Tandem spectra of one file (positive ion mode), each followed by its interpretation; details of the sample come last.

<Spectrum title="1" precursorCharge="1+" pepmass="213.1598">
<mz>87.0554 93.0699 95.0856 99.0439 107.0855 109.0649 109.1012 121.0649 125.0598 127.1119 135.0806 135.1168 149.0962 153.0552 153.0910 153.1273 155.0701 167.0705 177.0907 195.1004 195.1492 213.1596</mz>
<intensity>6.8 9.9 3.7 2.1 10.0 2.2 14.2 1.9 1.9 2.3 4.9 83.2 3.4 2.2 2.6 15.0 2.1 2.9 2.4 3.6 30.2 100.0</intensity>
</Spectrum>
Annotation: Ion formula C11H21N2O2+; adduct and structure open. Retention 3.3 min.
Peaks: m/z 213.1596 C11H21N2O2+ precursor | m/z 195.1492 C11H19N2O+ (H2O lost) | m/z 153.1273 C10H17O+ (CH4N2O lost) | m/z 149.0962 C10H13O+ (CH8N2O lost) | m/z 135.1168 C10H15+ (CH6N2O2 lost) | m/z 135.0806 C9H11O+ (C2H10N2O lost) | m/z 109.1012 C8H13+ | m/z 107.0855 C8H11+ | m/z 95.0856 C7H11+ | m/z 93.0699 C7H9+ | m/z 87.0554 C3H7N2O+

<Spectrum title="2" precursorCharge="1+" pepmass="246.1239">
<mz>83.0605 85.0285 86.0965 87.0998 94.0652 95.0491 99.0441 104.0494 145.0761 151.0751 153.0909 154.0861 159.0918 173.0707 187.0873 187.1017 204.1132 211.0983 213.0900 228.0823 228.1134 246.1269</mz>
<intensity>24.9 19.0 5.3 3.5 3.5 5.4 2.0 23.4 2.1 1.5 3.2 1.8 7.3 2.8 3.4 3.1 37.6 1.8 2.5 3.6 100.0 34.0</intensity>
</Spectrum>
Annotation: Tentative: 4-Acetamidoantipyrine (C13H15N3O2, [M+H]+), CC(=O)Nc1c(C)n(C)n(-c2ccccc2)c1=O, or a close isomer. (Azoles). Retention 3.3 min.
Peaks: m/z 228.1134 C13H14N3O+ (H2O lost) | m/z 204.1132 C11H14N3O+ (C2H2O lost) | m/z 187.0873 C11H11N2O+ (C2H5NO lost) | m/z 173.0707 C10H9N2O+ (C3H7NO lost) | m/z 159.0918 C10H11N2+ (C3H5NO2 lost) | m/z 145.0761 C9H9N2+ | m/z 104.0494 C7H6N+ | m/z 94.0652 C6H8N+ | m/z 83.0605 C4H7N2+

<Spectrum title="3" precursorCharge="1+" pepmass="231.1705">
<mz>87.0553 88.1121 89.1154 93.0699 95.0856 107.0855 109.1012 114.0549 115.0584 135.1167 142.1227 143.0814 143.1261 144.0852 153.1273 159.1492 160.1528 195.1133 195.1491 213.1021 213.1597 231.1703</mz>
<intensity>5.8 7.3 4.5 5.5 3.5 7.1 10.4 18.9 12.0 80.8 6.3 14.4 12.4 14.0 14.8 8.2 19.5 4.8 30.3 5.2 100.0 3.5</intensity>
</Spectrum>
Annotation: C11H23N2O3+; most likely C11H22N2O3 as [M+H]+. No structure assigned. Retention 3.4 min.
Peaks: m/z 231.1703 C11H23N2O3+ precursor | m/z 213.1597 C11H21N2O2+ (H2O lost) | m/z 195.1491 C11H19N2O+ (2 H2O lost) | m/z 159.1492 C8H19N2O+ (C3H4O2 lost) | m/z 153.1273 C10H17O+ (CH6N2O2 lost) | m/z 143.0814 C6H11N2O2+ (C5H12O lost) | m/z 142.1227 C8H16NO+ (C3H7NO2 lost) | m/z 135.1167 C10H15+ (CH8N2O3 lost) | m/z 114.0549 C5H8NO2+ | m/z 109.1012 C8H13+ | m/z 107.0855 C8H11+ | m/z 93.0699 C7H9+ | m/z 88.1121 C5H14N+ | m/z 87.0553 C3H7N2O+

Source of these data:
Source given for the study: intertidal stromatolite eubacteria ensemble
MS platform: Q Exactive
Study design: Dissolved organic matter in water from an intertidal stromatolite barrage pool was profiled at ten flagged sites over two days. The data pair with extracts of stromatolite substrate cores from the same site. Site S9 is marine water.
This injection: method: C18 reverse phase, positive ESI, Q Exactive; setting: stromatolite barrage pool; material: pool water (dissolved organic matter); site: S2
Title: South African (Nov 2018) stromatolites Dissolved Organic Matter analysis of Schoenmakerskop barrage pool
